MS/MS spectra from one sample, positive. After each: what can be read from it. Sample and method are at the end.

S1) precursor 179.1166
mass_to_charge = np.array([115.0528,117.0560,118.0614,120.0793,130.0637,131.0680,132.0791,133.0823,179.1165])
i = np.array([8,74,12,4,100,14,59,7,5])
label = ["C9H7+ loss of CH8N2O","C8H7N+•","","C8H10N+ loss of C2H5NO","","","","","C10H15N2O+ (precursor)"]
-> The ion is C10H15N2O+. RT = 16 s

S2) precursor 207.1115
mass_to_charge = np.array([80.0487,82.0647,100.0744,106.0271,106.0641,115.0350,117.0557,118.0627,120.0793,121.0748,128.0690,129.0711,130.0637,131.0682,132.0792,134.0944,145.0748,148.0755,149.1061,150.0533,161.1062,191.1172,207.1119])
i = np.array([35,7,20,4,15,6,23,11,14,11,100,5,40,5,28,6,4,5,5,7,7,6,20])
label = ["C5H6N+ loss of C6H9NO2","C5H8N+ loss of C6H7NO2","C5H10NO+ loss of C6H5NO","C6H4NO+ loss of C5H11NO","C7H8N+ loss of C4H7NO2","","C8H7N+•","","C8H10N+ loss of C3H5NO2","C7H9N2+ loss of C4H6O2","C6H10NO2+ loss of C5H5N","","","","","C9H12N+ loss of C2H3NO2","C9H9N2+ loss of C2H6O2","","C9H13N2+ loss of C2H2O2","C8H8NO2+ loss of C3H7N","C10H13N2+ loss of CH2O2","","C11H15N2O2+ (precursor)"]
-> Ion C11H15N2O2+, likely [M+H]+ of C11H14N2O2; structure open. RT = 16 s.
Chance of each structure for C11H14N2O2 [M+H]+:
- 2-[(2S)-2-pyridin-3-ylpyrrolidin-1-yl]acetic acid, O=C(O)CN1CCCC1c1cccnc1 0.11
- 1-methyl-5-pyridin-3-ylpyrrolidine-2-carboxylic acid, CN1C(C(=O)O)CCC1c1cccnc1 0.04
- not listed 0.85

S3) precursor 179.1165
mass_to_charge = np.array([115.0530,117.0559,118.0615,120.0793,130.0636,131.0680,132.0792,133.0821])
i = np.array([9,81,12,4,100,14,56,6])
label = ["C9H7+ loss of CH8N2O","C8H7N+•","","C8H10N+ loss of C2H5NO","","","",""]
-> The ion is C10H15N2O+. Likely class: Pyridines and derivatives. RT = 17 s

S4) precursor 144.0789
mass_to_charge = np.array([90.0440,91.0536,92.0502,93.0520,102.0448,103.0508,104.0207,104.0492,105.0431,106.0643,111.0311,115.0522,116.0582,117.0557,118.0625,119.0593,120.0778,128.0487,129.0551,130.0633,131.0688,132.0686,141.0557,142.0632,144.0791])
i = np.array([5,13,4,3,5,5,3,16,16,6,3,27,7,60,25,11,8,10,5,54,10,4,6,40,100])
label = ["","C7H7+ loss of C3H3N","","","","","","C7H6N+ loss of C3H4","","C7H8N+ loss of C3H2","","C9H7+ loss of CH3N","","C8H7N+•","","","","C9H6N+ loss of CH4","","","","","","","C10H10N+ (precursor)"]
-> The ion is C10H10N+. RT = 20 s

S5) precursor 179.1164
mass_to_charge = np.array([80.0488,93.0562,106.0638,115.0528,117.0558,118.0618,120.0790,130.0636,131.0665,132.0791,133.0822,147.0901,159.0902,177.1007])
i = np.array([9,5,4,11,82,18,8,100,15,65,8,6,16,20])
label = ["C5H6N+ loss of C5H9NO","","C7H8N+ loss of C3H7NO","C9H7+ loss of CH8N2O","C8H7N+•","","C8H10N+ loss of C2H5NO","","","","","C9H11N2+ loss of CH4O","",""]
-> The ion is C10H15N2O+. RT = 21 s

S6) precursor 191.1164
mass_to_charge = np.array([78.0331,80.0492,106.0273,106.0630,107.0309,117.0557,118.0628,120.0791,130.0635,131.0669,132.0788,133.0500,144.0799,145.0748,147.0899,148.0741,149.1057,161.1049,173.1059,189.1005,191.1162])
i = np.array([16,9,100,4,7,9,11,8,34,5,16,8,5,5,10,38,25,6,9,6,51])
label = ["C5H4N+ loss of C6H11NO","C5H6N+ loss of C6H9NO","C6H4NO+ loss of C5H11N","C7H8N+ loss of C4H7NO","","","","C8H10N+ loss of C3H5NO","","","","","C10H10N+ loss of CH5NO","C9H9N2+ loss of C2H6O","C9H11N2+ loss of C2H4O","C9H10NO+ loss of C2H5N","C9H13N2+ loss of C2H2O","C10H13N2+ loss of CH2O","C11H13N2+ loss of H2O","","C11H15N2O+ (precursor)"]
-> Ion C11H15N2O+, likely [M+H]+ of C11H14N2O; structure open. RT = 22 s.
Chance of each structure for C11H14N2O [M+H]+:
- (1-methylpyrrolidin-3-yl)-pyridin-3-ylmethanone, CN1CCC(C(=O)c2cccnc2)C1 0.33
- not listed 0.67

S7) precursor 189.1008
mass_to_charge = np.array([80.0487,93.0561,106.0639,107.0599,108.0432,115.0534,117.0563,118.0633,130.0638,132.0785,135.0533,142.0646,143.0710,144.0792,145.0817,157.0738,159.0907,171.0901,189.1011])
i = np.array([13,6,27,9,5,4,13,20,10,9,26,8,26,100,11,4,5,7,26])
label = ["C5H6N+ loss of C6H7NO","","C7H8N+ loss of C4H5NO","C6H7N2+ loss of C5H6O","C6H6NO+ loss of C5H7N","C9H7+ loss of C2H6N2O","C8H7N+•","C8H8N+ loss of C3H5NO","","","C7H7N2O+ loss of C4H6","","C10H9N+•","C10H10N+ loss of CH3NO","","C10H9N2+ loss of CH4O","","","C11H13N2O+ (precursor)"]
-> The ion is C11H13N2O+. RT = 28 s

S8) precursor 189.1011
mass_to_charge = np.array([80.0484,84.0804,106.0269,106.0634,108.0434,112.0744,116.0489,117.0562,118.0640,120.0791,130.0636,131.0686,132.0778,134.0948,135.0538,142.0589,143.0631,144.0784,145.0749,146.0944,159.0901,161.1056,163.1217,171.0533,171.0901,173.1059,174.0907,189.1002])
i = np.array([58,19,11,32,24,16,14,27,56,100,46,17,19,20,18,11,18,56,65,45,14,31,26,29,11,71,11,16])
label = ["C5H6N+ loss of C6H7NO","C5H10N+ loss of C6H3NO","C6H4NO+ loss of C5H9N","C7H8N+ loss of C4H5NO","C6H6NO+ loss of C5H7N","C6H10NO+ loss of C5H3N","C8H6N+ loss of C3H7NO","C8H7N+•","C8H8N+ loss of C3H5NO","C8H10N+ loss of C3H3NO","","","","C9H12N+ loss of C2HNO","C7H7N2O+ loss of C4H6","","","C10H10N+ loss of CH3NO","C9H9N2+ loss of C2H4O","C10H12N+ loss of HNCO","","C10H13N2+ loss of CO","","","","","","C11H13N2O+ (precursor)"]
-> Ion C11H13N2O+, likely [M+H]+ of C11H12N2O; structure open. RT = 30 s.
Chance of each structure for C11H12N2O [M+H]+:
- N-pent-4-ynylpyridine-3-carboxamide, C#CCCCNC(=O)c1cccnc1 0.09
- N-pent-4-ynylpyridine-4-carboxamide, C#CCCCNC(=O)c1ccncc1 0.05
- not listed 0.86

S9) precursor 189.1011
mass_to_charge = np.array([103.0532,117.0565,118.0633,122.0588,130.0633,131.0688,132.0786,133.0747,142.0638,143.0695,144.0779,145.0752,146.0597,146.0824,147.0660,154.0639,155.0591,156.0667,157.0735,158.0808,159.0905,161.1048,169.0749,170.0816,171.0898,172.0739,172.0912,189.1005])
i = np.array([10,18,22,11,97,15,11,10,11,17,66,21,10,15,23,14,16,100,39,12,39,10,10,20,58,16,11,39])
label = ["C8H7+ loss of C3H6N2O","C8H7N+•","C8H8N+ loss of C3H5NO","C7H8NO+ loss of C4H5N","","","","C8H9N2+ loss of C3H4O","C10H8N+ loss of CH5NO","","","C9H9N2+ loss of C2H4O","","","C9H9NO+•","C11H8N+ loss of H2O + NH3","C10H7N2+ loss of CH6O","C10H8N2+•","C10H9N2+ loss of CH4O","","","C10H13N2+ loss of CO","","C11H10N2+•","","C11H10NO+ loss of NH3","","C11H13N2O+ (precursor)"]
-> The ion is C11H13N2O+. RT = 35 s

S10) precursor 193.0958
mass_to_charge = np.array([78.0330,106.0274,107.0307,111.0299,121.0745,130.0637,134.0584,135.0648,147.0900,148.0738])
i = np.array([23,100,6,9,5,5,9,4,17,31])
label = ["C5H4N+ loss of C5H9NO2","C6H4NO+ loss of C4H9NO","","","C7H9N2+ loss of C3H4O2","","C8H8NO+ loss of C2H5NO","","C9H11N2+ loss of CH2O2","C9H10NO+ loss of CH3NO"]
-> Ion C10H13N2O2+, likely [M+H]+ of C10H12N2O2; structure open. RT = 39 s.
Chance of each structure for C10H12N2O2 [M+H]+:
- 3-(4-Formylaminobutyryl)pyridine, O=CNCCCC(=O)c1cccnc1 0.48
- not listed 0.52

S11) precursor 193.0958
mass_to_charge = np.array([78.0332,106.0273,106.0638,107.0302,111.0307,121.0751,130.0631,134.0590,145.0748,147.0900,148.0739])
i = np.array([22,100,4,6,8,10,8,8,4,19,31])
label = ["C5H4N+ loss of C5H9NO2","C6H4NO+ loss of C4H9NO","C7H8N+ loss of C3H5NO2","","","C7H9N2+ loss of C3H4O2","","C8H8NO+ loss of C2H5NO","C9H9N2+ loss of CH4O2","C9H11N2+ loss of CH2O2","C9H10NO+ loss of CH3NO"]
-> Ion C10H13N2O2+, likely [M+H]+ of C10H12N2O2; structure open. RT = 40 s.
Chance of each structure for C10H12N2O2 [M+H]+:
- 3-(4-Formylaminobutyryl)pyridine, O=CNCCCC(=O)c1cccnc1 0.48
- not listed 0.52

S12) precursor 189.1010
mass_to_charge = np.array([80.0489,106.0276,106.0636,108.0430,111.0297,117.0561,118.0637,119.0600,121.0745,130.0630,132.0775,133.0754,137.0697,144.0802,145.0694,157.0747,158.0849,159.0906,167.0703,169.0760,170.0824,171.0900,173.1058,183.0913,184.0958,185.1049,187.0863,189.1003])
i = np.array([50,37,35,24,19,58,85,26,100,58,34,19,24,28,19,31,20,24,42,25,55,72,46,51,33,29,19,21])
label = ["C5H6N+ loss of C6H7NO","C6H4NO+ loss of C5H9N","C7H8N+ loss of C4H5NO","C6H6NO+ loss of C5H7N","","C8H7N+•","C8H8N+ loss of C3H5NO","C7H7N2+ loss of C4H6O","C7H9N2+ loss of C4H4O","","","C8H9N2+ loss of C3H4O","C7H9N2O+ loss of C4H4","","","C10H9N2+ loss of CH4O","","","","","C11H10N2+•","","","","","","","C11H13N2O+ (precursor)"]
-> Ion C11H13N2O+, likely [M+H]+ of C11H12N2O; structure open. RT = 41 s.
Chance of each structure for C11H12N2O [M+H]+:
- Antipyrine, Cc1cc(=O)n(-c2ccccc2)n1C 0.26
- N'-Formylanatabine, O=CN1CC=CCC1c1cccnc1 0.07
- O=CN1CCC=CC1c1cccnc1 (in silico) 0.04
- not listed 0.63

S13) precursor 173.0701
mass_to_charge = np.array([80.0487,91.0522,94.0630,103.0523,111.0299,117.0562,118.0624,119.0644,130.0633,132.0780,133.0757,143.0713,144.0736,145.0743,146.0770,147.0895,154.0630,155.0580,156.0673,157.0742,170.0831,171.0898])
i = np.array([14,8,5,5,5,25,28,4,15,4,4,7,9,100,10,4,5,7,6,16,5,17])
label = ["C5H6N+ loss of C5H3NO","","","C8H7+ loss of C2H2N2O","","C8H7N+•","","","","","","","","C9H9N2+ loss of CO","","","","C10H7N2+ loss of H2O","","","",""]
-> Ion C10H9N2O+, likely [M+H]+ of C10H8N2O; structure open. RT = 45 s

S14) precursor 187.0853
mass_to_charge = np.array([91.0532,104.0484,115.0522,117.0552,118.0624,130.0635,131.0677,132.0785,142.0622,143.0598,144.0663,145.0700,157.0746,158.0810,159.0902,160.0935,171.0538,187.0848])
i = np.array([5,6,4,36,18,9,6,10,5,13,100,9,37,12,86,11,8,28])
label = ["C7H7+ loss of C4H4N2O","C7H6N+ loss of C4H5NO","C9H7+ loss of C2H4N2O","C8H7N+•","","","","","","C9H7N2+ loss of C2H4O","C9H8N2+•","","C10H9N2+ loss of CH2O","","","","C10H7N2O+ loss of CH4","C11H11N2O+ (precursor)"]
-> The ion is C11H11N2O+. RT = 51 s

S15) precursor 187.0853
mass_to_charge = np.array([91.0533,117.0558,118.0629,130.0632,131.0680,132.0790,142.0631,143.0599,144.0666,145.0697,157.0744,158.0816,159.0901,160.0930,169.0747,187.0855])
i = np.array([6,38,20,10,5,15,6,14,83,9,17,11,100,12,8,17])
label = ["C7H7+ loss of C4H4N2O","C8H7N+•","C8H8N+ loss of C3H3NO","","","","C10H8N+ loss of CH3NO","","C9H8N2+•","","C10H9N2+ loss of CH2O","C10H10N2+•","","","C11H9N2+ loss of H2O","C11H11N2O+ (precursor)"]
-> Ion C11H11N2O+, likely [M+H]+ of C11H10N2O; structure open. RT = 71 s.
Chance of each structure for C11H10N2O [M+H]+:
- 1-methyl-5-pyridin-3-ylpyrrole-2-carbaldehyde, Cn1c(C=O)ccc1-c1cccnc1 0.27
- not listed 0.73

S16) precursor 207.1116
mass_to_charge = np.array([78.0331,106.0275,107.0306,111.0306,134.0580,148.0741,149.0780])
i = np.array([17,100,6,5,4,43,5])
label = ["C5H4N+ loss of C6H11NO2","C6H4NO+ loss of C5H11NO","","","C8H8NO+ loss of C3H7NO","C9H10NO+ loss of C2H5NO",""]
-> Ion C11H15N2O2+, likely [M+H]+ of C11H14N2O2; structure open. RT = 77 s.
Chance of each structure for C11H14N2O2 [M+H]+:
- N-methyl-N-(4-oxo-4-pyridin-3-ylbutyl)formamide, CN(C=O)CCCC(=O)c1cccnc1 0.44
- not listed 0.56

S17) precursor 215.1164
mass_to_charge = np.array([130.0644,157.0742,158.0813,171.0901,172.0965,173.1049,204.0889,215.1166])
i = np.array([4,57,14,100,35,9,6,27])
label = ["","C10H9N2+ loss of C3H6O","C10H10N2+•","","","C11H13N2+ loss of C2H2O","","C13H15N2O+ (precursor)"]
-> Ion C13H15N2O+, likely [M+H]+ of C13H14N2O; structure open. RT = 107 s

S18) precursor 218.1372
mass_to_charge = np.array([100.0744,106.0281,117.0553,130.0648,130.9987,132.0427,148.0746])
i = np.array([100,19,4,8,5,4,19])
label = ["C5H10NO+ loss of C5H10O3","C6H4NO+ loss of C4H16O3","","","","","C9H10NO+ loss of CH10O3"]
-> The ion is C10H20NO4+. RT = 130 s

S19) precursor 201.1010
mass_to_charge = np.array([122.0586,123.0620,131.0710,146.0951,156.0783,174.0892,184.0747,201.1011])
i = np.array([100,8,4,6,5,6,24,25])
label = ["C7H8NO+ loss of C5H5N","","","C10H12N+ loss of C2HNO","C11H10N+ loss of CH3NO","C11H12NO+ loss of HCN","","C12H13N2O+ (precursor)"]
-> Ion formula probably C12H13N2O+. RT = 167 s

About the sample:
Source: Mus musculus
Mass spectrometer: maXis
Preparation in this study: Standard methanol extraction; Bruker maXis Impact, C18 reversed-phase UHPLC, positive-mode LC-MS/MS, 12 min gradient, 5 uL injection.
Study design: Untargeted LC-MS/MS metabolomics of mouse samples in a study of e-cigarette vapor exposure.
Extract: methanol
Method: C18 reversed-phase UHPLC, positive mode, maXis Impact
Title: SEED - - E-cig
Repository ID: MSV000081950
